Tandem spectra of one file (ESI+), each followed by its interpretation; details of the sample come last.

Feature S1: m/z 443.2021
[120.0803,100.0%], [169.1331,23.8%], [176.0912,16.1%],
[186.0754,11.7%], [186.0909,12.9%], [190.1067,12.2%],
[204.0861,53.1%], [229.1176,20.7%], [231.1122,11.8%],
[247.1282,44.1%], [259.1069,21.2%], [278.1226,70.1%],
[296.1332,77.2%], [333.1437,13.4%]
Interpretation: Likely formula C20H30N2O9 ([M+H]+, ion C20H31N2O9+). Eluted at 2.1 min.
Possible structures for C20H30N2O9 [M+H]+ (probability): 0.16 NC(Cc1ccccc1)C(=O)NC(CCC(=O)OCC(O)CO)C(=O)OCC(O)CO (in silico); 0.84 none of these

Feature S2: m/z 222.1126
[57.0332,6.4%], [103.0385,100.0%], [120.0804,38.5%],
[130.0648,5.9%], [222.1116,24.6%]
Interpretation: The ion is C12H16NO3+. Eluted at 1.6 min.

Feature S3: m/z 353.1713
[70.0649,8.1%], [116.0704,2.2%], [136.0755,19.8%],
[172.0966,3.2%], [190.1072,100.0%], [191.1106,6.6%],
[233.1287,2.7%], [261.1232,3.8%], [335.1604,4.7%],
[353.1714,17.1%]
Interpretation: Likely formula C17H24N2O6 ([M+H]+, ion C17H25N2O6+). Eluted at 2.0 min.
Possible structures for C17H24N2O6 [M+H]+ (probability): 0.22 NC(Cc1ccc(O)cc1)C(=O)N1CCCC1C(=O)OCC(O)CO (in silico); 0.78 none of these

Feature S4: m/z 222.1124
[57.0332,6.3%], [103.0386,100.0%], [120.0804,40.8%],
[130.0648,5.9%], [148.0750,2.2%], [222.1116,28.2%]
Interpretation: The ion is C12H16NO3+. Eluted at 1.6 min.

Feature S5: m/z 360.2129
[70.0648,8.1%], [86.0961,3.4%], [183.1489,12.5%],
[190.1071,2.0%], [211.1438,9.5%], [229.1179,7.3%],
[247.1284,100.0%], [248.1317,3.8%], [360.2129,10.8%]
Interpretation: Likely formula C16H29N3O6 ([M+H]+, ion C16H30N3O6+). Eluted at 2.1 min.

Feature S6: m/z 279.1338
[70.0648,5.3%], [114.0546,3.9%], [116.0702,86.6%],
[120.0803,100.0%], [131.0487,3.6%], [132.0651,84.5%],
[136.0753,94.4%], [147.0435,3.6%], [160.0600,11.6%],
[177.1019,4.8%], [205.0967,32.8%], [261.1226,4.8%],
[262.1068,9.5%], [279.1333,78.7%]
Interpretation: The ion is C14H19N2O4+. Eluted at 1.7 min.

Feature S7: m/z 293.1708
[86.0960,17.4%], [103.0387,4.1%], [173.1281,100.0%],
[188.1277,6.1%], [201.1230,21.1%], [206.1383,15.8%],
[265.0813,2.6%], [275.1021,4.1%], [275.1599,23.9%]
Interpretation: Likely formula C12H24N2O6 ([M+H]+, ion C12H25N2O6+). Likely class: Carboxylic acids and derivatives. Eluted at 1.6 min.

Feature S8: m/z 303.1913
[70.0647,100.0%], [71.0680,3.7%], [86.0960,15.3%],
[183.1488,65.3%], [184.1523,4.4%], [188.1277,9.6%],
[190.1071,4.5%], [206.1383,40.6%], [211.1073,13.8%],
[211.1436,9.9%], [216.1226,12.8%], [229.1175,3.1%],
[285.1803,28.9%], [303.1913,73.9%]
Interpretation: Likely formula C14H26N2O5 ([M+H]+, ion C14H27N2O5+). Eluted at 1.9 min.
Possible structures for C14H26N2O5 [M+H]+ (probability): 0.16 CCC(C)C(NC(=O)C1CCCN1)C(=O)OCC(O)CO (in silico); 0.84 none of these

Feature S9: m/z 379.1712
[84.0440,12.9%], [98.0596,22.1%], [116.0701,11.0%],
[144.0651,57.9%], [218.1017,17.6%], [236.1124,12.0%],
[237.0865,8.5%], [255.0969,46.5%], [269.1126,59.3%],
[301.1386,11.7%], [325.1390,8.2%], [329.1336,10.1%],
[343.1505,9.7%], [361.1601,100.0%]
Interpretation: Likely formula C15H26N2O9 ([M+H]+, ion C15H27N2O9+). Eluted at 1.9 min.

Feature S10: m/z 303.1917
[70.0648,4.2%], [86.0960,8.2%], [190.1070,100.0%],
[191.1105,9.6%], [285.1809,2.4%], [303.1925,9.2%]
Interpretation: The ion is C14H27N2O5+. Eluted at 2.3 min.

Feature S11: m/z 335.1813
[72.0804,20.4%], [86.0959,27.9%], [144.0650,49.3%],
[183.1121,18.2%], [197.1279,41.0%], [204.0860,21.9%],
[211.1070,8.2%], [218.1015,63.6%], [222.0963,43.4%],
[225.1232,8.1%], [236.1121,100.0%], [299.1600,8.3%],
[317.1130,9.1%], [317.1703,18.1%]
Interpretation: Likely formula C14H26N2O7 ([M+H]+, ion C14H27N2O7+). Eluted at 1.7 min.

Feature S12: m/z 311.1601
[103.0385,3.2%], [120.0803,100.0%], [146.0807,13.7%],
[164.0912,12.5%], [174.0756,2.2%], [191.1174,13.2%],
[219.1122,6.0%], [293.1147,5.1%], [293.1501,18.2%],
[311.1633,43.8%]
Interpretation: Likely formula C15H22N2O5 ([M+H]+, ion C15H23N2O5+). Eluted at 2.0 min.
Possible structures for C15H22N2O5 [M+H]+ (probability): 0.11 CC(NC(=O)C(N)Cc1ccccc1)C(=O)OCC(O)CO (in silico); 0.89 none of these

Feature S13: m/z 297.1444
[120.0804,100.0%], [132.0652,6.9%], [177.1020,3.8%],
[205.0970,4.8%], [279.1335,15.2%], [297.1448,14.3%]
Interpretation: Likely formula C14H20N2O5 ([M+H]+, ion C14H21N2O5+). Likely class: Carboxylic acids and derivatives. Eluted at 1.7 min.
Possible structures for C14H20N2O5 [M+H]+ (probability): 0.22 NC(Cc1ccccc1)C(=O)NCC(=O)OCC(O)CO (in silico); 0.78 none of these

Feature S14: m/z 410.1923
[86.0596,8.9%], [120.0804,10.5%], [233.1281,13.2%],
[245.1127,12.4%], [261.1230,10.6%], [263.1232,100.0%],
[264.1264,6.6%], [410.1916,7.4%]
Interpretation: Likely formula C19H27N3O7 ([M+H]+, ion C19H28N3O7+). Eluted at 1.9 min.
Possible structures for C19H27N3O7 [M+H]+ (probability): 0.15 NC(Cc1ccccc1)C(=O)N1CC(O)CC1C(=O)NCC(=O)OCC(O)CO (in silico); 0.04 NC(Cc1ccccc1)C(=O)N1CCC(O)C1C(=O)NCC(=O)OCC(O)CO (in silico); 0.81 none of these

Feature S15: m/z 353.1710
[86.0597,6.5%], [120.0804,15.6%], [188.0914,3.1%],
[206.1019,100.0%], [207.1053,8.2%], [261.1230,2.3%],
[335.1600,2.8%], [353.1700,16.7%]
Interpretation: Likely formula C17H24N2O6 ([M+H]+, ion C17H25N2O6+). Eluted at 2.3 min.
Possible structures for C17H24N2O6 [M+H]+ (probability): 0.17 NC(Cc1ccccc1)C(=O)N1CC(O)CC1C(=O)OCC(O)CO (in silico); 0.83 none of these

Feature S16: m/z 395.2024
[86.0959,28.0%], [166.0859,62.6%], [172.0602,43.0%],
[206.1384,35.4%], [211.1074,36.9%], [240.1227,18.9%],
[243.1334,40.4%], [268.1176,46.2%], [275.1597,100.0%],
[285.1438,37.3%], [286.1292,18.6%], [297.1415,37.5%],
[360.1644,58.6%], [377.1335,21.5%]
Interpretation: Likely formula C16H30N2O9 ([M+H]+, ion C16H31N2O9+). Eluted at 1.9 min.
Possible structures for C16H30N2O9 [M+H]+ (probability): 0.10 CC(C)CC(NC(=O)C(N)CC(=O)OCC(O)CO)C(=O)OCC(O)CO (in silico); 0.90 none of these

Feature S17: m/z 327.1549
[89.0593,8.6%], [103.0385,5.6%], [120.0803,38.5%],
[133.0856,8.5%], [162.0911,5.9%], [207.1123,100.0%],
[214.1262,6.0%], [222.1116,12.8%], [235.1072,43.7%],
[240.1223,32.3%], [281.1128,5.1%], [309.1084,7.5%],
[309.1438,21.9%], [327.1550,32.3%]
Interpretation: Likely formula C15H22N2O6 ([M+H]+, ion C15H23N2O6+). Likely class: Carboxylic acids and derivatives. Eluted at 2.2 min.
Possible structures for C15H22N2O6 [M+H]+ (probability): 0.18 NC(CO)C(=O)NC(Cc1ccccc1)C(=O)OCC(O)CO (in silico); 0.82 none of these

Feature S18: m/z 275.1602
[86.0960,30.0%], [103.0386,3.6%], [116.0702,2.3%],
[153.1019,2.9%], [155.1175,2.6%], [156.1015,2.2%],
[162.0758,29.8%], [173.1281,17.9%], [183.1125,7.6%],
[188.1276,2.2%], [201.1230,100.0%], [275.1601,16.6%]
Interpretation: The ion is C12H23N2O5+. Eluted at 1.6 min.

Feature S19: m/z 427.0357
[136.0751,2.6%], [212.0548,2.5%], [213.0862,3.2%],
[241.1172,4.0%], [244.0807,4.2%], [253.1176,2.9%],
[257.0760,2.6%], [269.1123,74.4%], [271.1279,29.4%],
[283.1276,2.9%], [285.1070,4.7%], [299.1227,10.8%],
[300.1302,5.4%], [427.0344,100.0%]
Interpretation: Not annotated. Eluted at 1.8 min.

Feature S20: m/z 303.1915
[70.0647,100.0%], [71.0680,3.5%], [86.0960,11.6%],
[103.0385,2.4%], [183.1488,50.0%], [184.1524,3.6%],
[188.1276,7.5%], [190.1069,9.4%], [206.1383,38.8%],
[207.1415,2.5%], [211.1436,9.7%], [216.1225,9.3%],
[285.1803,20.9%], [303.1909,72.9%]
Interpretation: Likely formula C14H26N2O5 ([M+H]+, ion C14H27N2O5+). Likely class: Carboxylic acids and derivatives. Eluted at 2.1 min.
Possible structures for C14H26N2O5 [M+H]+ (probability): 0.16 CCC(C)C(NC(=O)C1CCCN1)C(=O)OCC(O)CO (in silico); 0.84 none of these

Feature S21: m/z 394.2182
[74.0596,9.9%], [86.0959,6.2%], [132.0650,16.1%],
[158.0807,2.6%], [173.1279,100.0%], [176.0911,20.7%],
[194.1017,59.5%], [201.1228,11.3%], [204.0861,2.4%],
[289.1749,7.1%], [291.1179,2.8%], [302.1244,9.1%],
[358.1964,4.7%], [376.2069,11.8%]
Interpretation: Likely formula C16H31N3O8 ([M+H]+, ion C16H32N3O8+). Eluted at 1.5 min.

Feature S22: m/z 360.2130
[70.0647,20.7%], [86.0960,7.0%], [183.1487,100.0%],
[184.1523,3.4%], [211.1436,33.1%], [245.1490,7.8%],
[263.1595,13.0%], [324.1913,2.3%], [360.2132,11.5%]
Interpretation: Likely formula C16H29N3O6 ([M+H]+, ion C16H30N3O6+). Eluted at 1.6 min.

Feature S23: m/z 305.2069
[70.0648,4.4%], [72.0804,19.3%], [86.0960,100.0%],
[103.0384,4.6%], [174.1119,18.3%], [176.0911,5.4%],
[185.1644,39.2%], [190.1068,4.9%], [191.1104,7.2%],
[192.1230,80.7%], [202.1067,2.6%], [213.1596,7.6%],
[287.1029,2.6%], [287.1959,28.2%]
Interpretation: Likely formula C14H28N2O5 ([M+H]+, ion C14H29N2O5+). Likely class: Carboxylic acids and derivatives. Eluted at 2.2 min.
Possible structures for C14H28N2O5 [M+H]+ (probability): 0.11 CCC(C)C(N)C(=O)NC(C(=O)OCC(O)CO)C(C)C (in silico); 0.89 none of these

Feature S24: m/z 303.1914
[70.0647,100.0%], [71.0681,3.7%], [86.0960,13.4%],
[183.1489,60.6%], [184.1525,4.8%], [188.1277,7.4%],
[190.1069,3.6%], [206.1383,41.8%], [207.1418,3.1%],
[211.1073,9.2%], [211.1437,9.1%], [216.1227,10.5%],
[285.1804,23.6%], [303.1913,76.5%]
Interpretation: Likely formula C14H26N2O5 ([M+H]+, ion C14H27N2O5+). Eluted at 1.9 min.
Possible structures for C14H26N2O5 [M+H]+ (probability): 0.16 CCC(C)C(NC(=O)C1CCCN1)C(=O)OCC(O)CO (in silico); 0.84 none of these

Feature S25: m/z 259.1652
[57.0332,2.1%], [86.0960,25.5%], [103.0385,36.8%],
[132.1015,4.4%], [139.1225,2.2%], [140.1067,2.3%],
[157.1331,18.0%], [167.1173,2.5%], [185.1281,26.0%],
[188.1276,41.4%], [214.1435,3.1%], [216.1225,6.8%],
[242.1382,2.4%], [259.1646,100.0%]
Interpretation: The ion is C12H23N2O4+. Eluted at 1.8 min.

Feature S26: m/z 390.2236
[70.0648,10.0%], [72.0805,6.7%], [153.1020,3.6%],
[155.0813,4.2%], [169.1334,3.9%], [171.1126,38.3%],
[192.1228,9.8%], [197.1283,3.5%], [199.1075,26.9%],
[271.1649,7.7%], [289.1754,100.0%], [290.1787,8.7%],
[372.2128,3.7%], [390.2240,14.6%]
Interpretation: Likely formula C17H31N3O7 ([M+H]+, ion C17H32N3O7+). Eluted at 1.7 min.
Possible structures for C17H31N3O7 [M+H]+ (probability): 0.20 CC(C)C(NC(=O)C1CCCN1C(=O)C(N)C(C)O)C(=O)OCC(O)CO (in silico); 0.80 none of these

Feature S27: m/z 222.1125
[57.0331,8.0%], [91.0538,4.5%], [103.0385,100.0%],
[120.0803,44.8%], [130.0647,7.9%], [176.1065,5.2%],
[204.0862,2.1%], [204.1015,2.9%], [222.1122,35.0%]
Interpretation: The ion is C12H16NO3+. Eluted at 1.8 min.

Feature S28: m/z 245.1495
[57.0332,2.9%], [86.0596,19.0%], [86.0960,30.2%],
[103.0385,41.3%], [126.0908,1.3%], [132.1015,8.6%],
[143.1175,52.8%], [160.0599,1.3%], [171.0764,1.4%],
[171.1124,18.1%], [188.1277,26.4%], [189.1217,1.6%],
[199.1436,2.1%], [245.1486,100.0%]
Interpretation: The ion is C11H21N2O4+. Eluted at 1.7 min.

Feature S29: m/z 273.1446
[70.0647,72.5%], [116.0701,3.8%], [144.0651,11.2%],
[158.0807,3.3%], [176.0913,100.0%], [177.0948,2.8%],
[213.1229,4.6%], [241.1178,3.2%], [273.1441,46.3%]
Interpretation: Likely formula C12H20N2O5 ([M+H]+, ion C12H21N2O5+). Eluted at 2.0 min.
Possible structures for C12H20N2O5 [M+H]+ (probability): 0.19 COC(=O)CCC(NC(=O)C1CCCN1)C(=O)OC (in silico); 0.04 2-[[(2S)-pyrrolidine-2-carbonyl]amino]heptanedioic acid, O=C(O)CCCCC(NC(=O)C1CCCN1)C(=O)O; 0.77 none of these

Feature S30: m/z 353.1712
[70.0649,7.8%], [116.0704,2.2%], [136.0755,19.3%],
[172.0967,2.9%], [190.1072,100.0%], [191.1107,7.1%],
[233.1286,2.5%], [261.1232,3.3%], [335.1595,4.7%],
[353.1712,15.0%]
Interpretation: Likely formula C17H24N2O6 ([M+H]+, ion C17H25N2O6+). Likely class: Carboxylic acids and derivatives. Eluted at 2.0 min.
Possible structures for C17H24N2O6 [M+H]+ (probability): 0.22 NC(Cc1ccc(O)cc1)C(=O)N1CCCC1C(=O)OCC(O)CO (in silico); 0.78 none of these

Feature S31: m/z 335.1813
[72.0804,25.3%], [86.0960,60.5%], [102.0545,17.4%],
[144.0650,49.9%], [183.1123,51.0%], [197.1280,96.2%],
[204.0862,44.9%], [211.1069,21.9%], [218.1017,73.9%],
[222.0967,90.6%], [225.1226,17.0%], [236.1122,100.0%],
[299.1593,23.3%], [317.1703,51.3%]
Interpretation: Likely formula C14H26N2O7 ([M+H]+, ion C14H27N2O7+). Likely class: Carboxylic acids and derivatives. Eluted at 1.7 min.

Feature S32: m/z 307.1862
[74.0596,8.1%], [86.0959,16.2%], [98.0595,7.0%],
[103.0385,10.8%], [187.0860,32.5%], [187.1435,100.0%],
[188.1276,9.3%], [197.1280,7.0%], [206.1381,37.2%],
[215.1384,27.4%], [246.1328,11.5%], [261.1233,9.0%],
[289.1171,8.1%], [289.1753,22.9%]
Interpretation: Likely formula C13H26N2O6 ([M+H]+, ion C13H27N2O6+). Eluted at 1.8 min.

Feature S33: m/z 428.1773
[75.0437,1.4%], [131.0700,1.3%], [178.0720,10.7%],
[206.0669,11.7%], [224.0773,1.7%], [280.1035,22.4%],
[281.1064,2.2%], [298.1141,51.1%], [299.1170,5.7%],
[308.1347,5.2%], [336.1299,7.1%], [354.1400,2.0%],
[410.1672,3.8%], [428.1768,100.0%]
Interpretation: Not annotated. Eluted at 2.1 min.

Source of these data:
Source given for the study: environmental samples
MS platform: LTQ Orbitrap Elite
Material: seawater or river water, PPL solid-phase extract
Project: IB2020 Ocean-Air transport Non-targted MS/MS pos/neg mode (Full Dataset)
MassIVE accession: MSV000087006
